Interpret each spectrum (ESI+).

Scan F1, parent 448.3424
95.086 <2>
100.076 <2>
128.070 <19> [C6H10NO2+]
133.099 <2>
156.101 <3>
161.134 <4>
173.132 <2>
255.207 <2>
273.223 <3>
428.316 <4>
430.331 <100> [C27H44NO3+ loss of H2O]
431.335 <32>
432.339 <4>
Annotation: The ion is C27H46NO4+. (p = 1.00). Eluted at 255 s.

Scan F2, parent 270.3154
102.127 <5> [C6H16N+ loss of C12H24]
184.205 <3> [C12H26N+ loss of C6H14]
186.221 <33> [C12H28N+ loss of C6H12]
187.223 <3>
270.315 <100> [C18H40N+ (precursor)]
Annotation: The ion is C18H40N+. Class: Organonitrogen compounds. (p = 1.00). Eluted at 359 s.

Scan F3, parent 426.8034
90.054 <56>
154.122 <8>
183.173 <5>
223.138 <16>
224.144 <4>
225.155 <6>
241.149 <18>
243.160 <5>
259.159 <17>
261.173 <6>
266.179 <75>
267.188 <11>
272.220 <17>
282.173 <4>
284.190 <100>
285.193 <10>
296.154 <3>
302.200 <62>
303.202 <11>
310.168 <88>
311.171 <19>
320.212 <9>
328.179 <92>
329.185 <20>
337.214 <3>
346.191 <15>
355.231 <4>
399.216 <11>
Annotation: Not annotated. Eluted at 376 s.

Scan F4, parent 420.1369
127.035 <51>
128.038 <13>
249.091 <4>
277.083 <100> [C19H11F2+ loss of CH9N3O5]
278.086 <19>
295.092 <69> [C19H13F2O+ loss of CH7N3O4]
296.094 <12>
297.094 <4>
377.129 <7> [C19H19F2N2O4+ loss of HNCO]
420.135 <27> [C20H20F2N3O5+ (precursor)]
Annotation: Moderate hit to Dolutegravir, CC1CCOC2Cn3cc(C(=O)NCc4ccc(F)cc4F)c(=O)c(O)c3C(=O)N12; C20H19F2N3O5 as [M+H]+. The formula is firmer than the structure. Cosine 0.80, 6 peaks. Eluted at 278 s.

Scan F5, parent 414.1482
86.096 <1>
146.080 <2>
172.096 <11> [C8H14NO3+]
198.037 <1>
208.100 <4>
226.032 <18> [C13H8NOS+ loss of C8H16N2O3]
227.033 <1>
228.033 <2>
236.094 <8> [C9H18NO4S+ loss of C12H6N2]
237.103 <11> [C15H13N2O+ loss of C6H11NO3S]
238.104 <2>
263.113 <1>
269.073 <100> [C15H13N2OS+ loss of C6H11NO3]
270.078 <18>
271.074 <3>
295.090 <25> [C17H15N2OS+ loss of C4H9NO3]
296.093 <5>
297.093 <1>
307.123 <1>
325.134 <1>
344.148 <1>
414.148 <18> [C21H24N3O4S+ (precursor)]
Annotation: C21H24N3O4S+; most likely C21H23N3O4S as [M+H]+. No structure assigned. Class: Benzothiazepines. (p = 0.98). Eluted at 155 s.
Ranked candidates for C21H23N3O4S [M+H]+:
- O=C(O)COCCN1CCN(C2=Nc3ccc(O)cc3Sc3ccccc32)CC1 (in silico): 17%
- not listed: 83%

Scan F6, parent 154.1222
72.043 <4> [C3H6NO+ loss of C6H10]
93.070 <4> [C7H9+ loss of C2H7NO]
95.085 <50> [C7H11+ loss of C2H5NO]
96.088 <5>
109.101 <4> [C8H13+ loss of CH3NO]
112.115 <6>
154.123 <100> [C9H16NO+ (precursor)]
Annotation: Gabapentin-lactam, C9H15NO, [M+H]+, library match (level 2). SMILES C1(=O)CC2(CCCCC2)CN1. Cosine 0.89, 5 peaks. Eluted at 194 s.

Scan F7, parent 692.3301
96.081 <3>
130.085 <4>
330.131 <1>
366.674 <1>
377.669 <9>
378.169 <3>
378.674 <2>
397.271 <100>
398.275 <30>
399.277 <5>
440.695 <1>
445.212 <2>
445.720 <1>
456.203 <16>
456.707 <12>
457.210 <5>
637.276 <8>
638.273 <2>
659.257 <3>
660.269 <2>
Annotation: No confident match or formula. Eluted at 308 s.

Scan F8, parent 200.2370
114.126 <2>
116.143 <21> [C7H18N+ loss of C6H12]
117.147 <3>
200.237 <100> [C13H30N+ (precursor)]
Annotation: The ion is C13H30N+. (p = 1.00). Eluted at 273 s.

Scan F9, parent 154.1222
67.054 <5> [C5H7+ loss of C4H9NO]
72.044 <3> [C3H6NO+ loss of C6H10]
93.070 <3> [C7H9+ loss of C2H7NO]
95.086 <40> [C7H11+ loss of C2H5NO]
96.089 <2>
112.112 <2> [C7H14N+ loss of C2H2O]
154.122 <100> [C9H16NO+ (precursor)]
Annotation: Neutral formula C9H15NO ([M+H]+); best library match Gabapentin-lactam, SMILES O=C1CC2(CCCCC2)CN1. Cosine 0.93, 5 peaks. Eluted at 98 s.

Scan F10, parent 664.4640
87.043 <6> [C4H7O2+]
89.059 <42> [C4H9O2+]
121.064 <29> [C8H9O+]
131.070 <6> [C6H11O3+]
133.085 <100> [C6H13O3+]
134.089 <7>
135.080 <8> [C9H11O+]
147.080 <18> [C10H11O+]
149.096 <15> [C10H13O+]
163.111 <10> [C11H15O+]
165.091 <33> [C10H13O2+]
175.097 <11> [C8H15O4+]
177.112 <39> [C8H17O4+]
191.106 <5> [C12H15O2+]
193.122 <6> [C12H17O2+]
209.117 <14> [C12H17O3+]
221.138 <11> [C10H21O5+]
233.190 <44> [C16H25O+]
234.194 <8>
259.206 <6> [C18H27O+]
265.164 <5> [C12H25O6+]
277.216 <77> [C18H29O2+]
278.219 <20>
321.241 <13> [C20H33O3+]
535.311 <12> [C26H47O11+ loss of C8H19N]
647.435 <33> [C34H63O11+ loss of NH3]
648.439 <15>
664.463 <37> [C34H66NO11+ (precursor)]
Annotation: C34H66NO11+; most likely C34H62O11 as [M+NH4]+. No structure assigned. (p = 0.94). Eluted at 401 s.
Ranked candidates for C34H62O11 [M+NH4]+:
- Oxtoxynol-10, CC(C)(C)CC(C)(C)c1ccc(OCCOCCOCCOCCOCCOCCOCCOCCOCCOCCO)cc1: 47%
- CCCCCCCCc1ccc(OCCOCCOCCOCCOCCOCCOCCOCCOCCOCCO)cc1: 9%
- CCCCCC(C)(C)c1ccc(OCCOCCOCCOCCOCCOCCOCCOCCOCCOCCO)cc1: 3%
- not listed: 41%

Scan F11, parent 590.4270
85.101 <15> [C6H13+]
89.058 <26>
90.061 <5>
121.064 <35> [C8H9O+]
131.069 <6> [C6H11O3+]
133.085 <79>
134.089 <10>
147.081 <22> [C10H11O+]
149.095 <14> [C10H13O+]
163.109 <13>
165.091 <49> [C10H13O2+]
166.094 <8>
175.092 <6>
177.113 <29>
191.106 <6> [C12H15O2+]
207.134 <6>
209.118 <23> [C15H15N+•]
221.137 <9>
247.205 <98> [C17H27O+]
248.211 <11>
291.231 <100> [C19H31O2+]
292.237 <19>
317.249 <9>
335.259 <8>
447.260 <27> [C22H39O9+ loss of C9H21N]
573.400 <35> [C31H57O9+ loss of NH3]
588.355 <7>
590.424 <6> [C31H60NO9+ (precursor)]
Annotation: The ion is C31H60NO9+. (p = 1.00). Eluted at 420 s.

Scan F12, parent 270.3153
102.128 <5> [C6H16N+ loss of C12H24]
158.189 <4> [C10H24N+ loss of C8H16]
184.203 <2>
186.221 <57> [C12H28N+ loss of C6H12]
187.226 <6>
270.315 <100> [C18H40N+ (precursor)]
Annotation: The ion is C18H40N+. (p = 1.00). Eluted at 350 s.

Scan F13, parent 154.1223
67.050 <4>
72.044 <4> [C3H6NO+ loss of C6H10]
91.051 <4>
95.085 <56> [C7H11+ loss of C2H5NO]
109.101 <4> [C8H13+ loss of CH3NO]
154.122 <100> [C9H16NO+ (precursor)]
Annotation: The ion is C9H16NO+. (p = 1.00). Eluted at 246 s.

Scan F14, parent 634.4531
85.101 <5> [C6H13+]
89.060 <50> [C4H9O2+]
121.064 <21> [C8H9O+]
133.084 <84> [C6H13O3+]
134.088 <6>
135.081 <8> [C9H11O+]
147.079 <11> [C10H11O+]
149.095 <7> [C10H13O+]
163.111 <11> [C11H15O+]
165.090 <31> [C10H13O2+]
177.113 <38> [C11H15NO+•]
191.108 <11>
209.115 <20>
221.136 <9> [C10H21O5+]
237.151 <6>
247.206 <88>
248.206 <19>
273.221 <17> [C19H29O+]
291.232 <100> [C19H31O2+]
292.237 <27>
317.249 <5>
335.254 <19>
336.259 <6>
403.226 <6>
491.284 <11> [C24H43O10+ loss of C9H21N]
617.423 <37> [C33H61O10+ loss of NH3]
618.431 <19>
634.450 <16> [C33H64NO10+ (precursor)]
Annotation: The ion is C33H64NO10+. Class: Phenol ethers. (p = 1.00). Eluted at 414 s.

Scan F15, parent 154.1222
67.054 <9> [C5H7+ loss of C4H9NO]
91.052 <4>
93.069 <5> [C7H9+ loss of C2H7NO]
95.085 <56> [C7H11+ loss of C2H5NO]
96.088 <8>
109.099 <3>
119.084 <4>
154.123 <100> [C9H16NO+ (precursor)]
Annotation: Neutral formula C9H15NO ([M+H]+); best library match Gabapentin-lactam, SMILES O=C1CC2(CCCCC2)CN1. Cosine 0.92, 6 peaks. Eluted at 33 s.

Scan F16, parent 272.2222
67.054 <1>
71.086 <2>
81.069 <6> [C6H9+ loss of C9H21NO3]
83.085 <4> [C6H11+ loss of C9H19NO3]
85.100 <6> [C6H13+ loss of C9H17NO3]
90.011 <1>
90.055 <100> [C3H8NO2+ loss of C12H22O]
91.054 <3> [C7H7+ loss of C8H23NO3]
93.070 <2> [C7H9+ loss of C8H21NO3]
95.085 <20> [C7H11+ loss of C8H19NO3]
96.088 <5>
97.102 <2> [C7H13+ loss of C8H17NO3]
109.101 <12> [C8H13+ loss of C7H17NO3]
123.114 <1>
165.164 <1>
183.174 <4> [C12H23O+ loss of C3H7NO2]
186.222 <1>
270.317 <4>
Annotation: C15H29NO3, [M+H]+, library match (level 2). SMILES C(CCCCCCC)CCCC(=O)NC(C)C(=O)O Alternative with the same formula: N-Dodecanoyl-N-methylglycine. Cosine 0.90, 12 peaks. Eluted at 372 s.

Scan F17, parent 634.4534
87.044 <13> [C4H7O2+]
89.059 <37> [C4H9O2+]
121.064 <21> [C8H9O+]
133.085 <92> [C6H13O3+]
147.079 <13>
148.085 <7>
163.111 <7> [C11H15O+]
165.090 <32> [C10H13O2+]
166.093 <7>
177.112 <29> [C8H17O4+]
191.105 <8> [C12H15O2+]
209.116 <8> [C12H17O3+]
221.138 <14> [C10H21O5+]
247.205 <61> [C17H27O+]
248.210 <14>
273.224 <11>
289.256 <6>
291.232 <100> [C19H31O2+]
292.236 <22>
293.247 <5>
335.258 <6> [C21H35O3+]
336.262 <6>
344.220 <5>
356.214 <5>
491.287 <16>
617.426 <27> [C33H61O10+ loss of NH3]
618.437 <9>
634.446 <25> [C33H64NO10+ (precursor)]
Annotation: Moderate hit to Nonoxynol-9, CCCCCCCCCc1ccc(OCCOCCOCCOCCOCCOCCOCCOCCOCCO)cc1; C33H60O10 as [M+NH4]+. The formula is firmer than the structure. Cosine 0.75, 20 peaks. Eluted at 419 s.

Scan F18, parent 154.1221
67.054 <4> [C5H7+ loss of C4H9NO]
93.069 <5> [C7H9+ loss of C2H7NO]
95.085 <48> [C7H11+ loss of C2H5NO]
109.099 <3>
119.085 <6> [C9H11+ loss of H2O + NH3]
154.122 <100> [C9H16NO+ (precursor)]
Annotation: Gabapentin-lactam, C9H15NO, [M+H]+, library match (level 2). SMILES C1CCCC2(C1)CNC(=O)C2. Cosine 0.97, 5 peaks. Eluted at 97 s.

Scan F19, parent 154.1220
67.055 <6> [C5H7+ loss of C4H9NO]
91.053 <3> [C7H7+ loss of C2H9NO]
93.070 <10> [C7H9+ loss of C2H7NO]
95.085 <41> [C7H11+ loss of C2H5NO]
109.102 <3> [C8H13+ loss of CH3NO]
112.111 <3>
154.122 <100> [C9H16NO+ (precursor)]
Annotation: Level 2: Gabapentin-lactam | C9H15NO | [M+H]+ | O=C1CC2(CCCCC2)CN1. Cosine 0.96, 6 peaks. Eluted at 65 s.

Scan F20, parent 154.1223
67.057 <5>
95.085 <33> [C7H11+ loss of C2H5NO]
112.114 <4>
154.122 <100> [C9H16NO+ (precursor)]
Annotation: The ion is C9H16NO+. (p = 1.00). Eluted at 231 s.

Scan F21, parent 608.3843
89.059 <54> [C4H9O2+ (piece *CCOCCO)]
124.075 <6>
131.067 <7>
133.086 <100> [C6H13O3+ (piece *CCOCCOCCO)]
175.092 <7>
177.111 <34> [C8H17O4+ (piece *CCOCCOCCOCCO)]
198.095 <5>
201.120 <8>
221.139 <5>
591.357 <12> [C26H55O14+ loss of NH3]
Annotation: [M+NH4]+ of C26H54O14: HO-PEG13-OH, OCCOCCOCCOCCOCCOCCOCCOCCOCCOCCOCCOCCOCCO. (p = 0.94). Eluted at 204 s.
Ranked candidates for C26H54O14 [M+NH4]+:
- HO-PEG13-OH, OCCOCCOCCOCCOCCOCCOCCOCCOCCOCCOCCOCCOCCO: 94%
- not listed: 6%

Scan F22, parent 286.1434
112.071 <3>
115.053 <13> [C9H7+ loss of C8H13NO3]
116.056 <4>
135.043 <23> [C8H7O2+ loss of C9H13NO]
136.044 <4>
143.048 <20> [C10H7O+ loss of C7H13NO2]
144.053 <2>
151.102 <2>
155.058 <2>
159.044 <4> [C10H7O2+ loss of C7H13NO]
171.044 <20> [C11H7O2+ loss of C6H13NO]
173.058 <5>
185.095 <2>
201.054 <100> [C12H9O3+ (piece *C(=O)C=CC=Cc1ccc2c(c1)OCO2)]
202.057 <11>
286.145 <13> [C17H20NO3+ (precursor)]
Annotation: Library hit: Piperine; C17H19NO3; [M+H]+; O=C(C=CC=Cc1ccc2c(c1)OCO2)N1CCCCC1. Regioisomers cannot be ruled out by MS2. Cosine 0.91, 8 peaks. Eluted at 327 s.

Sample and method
Source: Homo sapiens
Instrument: maXis
Preparation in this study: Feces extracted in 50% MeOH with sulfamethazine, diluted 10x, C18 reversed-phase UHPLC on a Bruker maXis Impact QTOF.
Material: feces
Clinical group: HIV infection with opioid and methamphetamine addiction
Method: C18 RP-UHPLC, Bruker maXis Impact
Treatment: no buffer
Extract: 50% methanol
Data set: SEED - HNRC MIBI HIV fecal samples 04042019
Keywords: CMI, SEED, HIV, fecal, Human
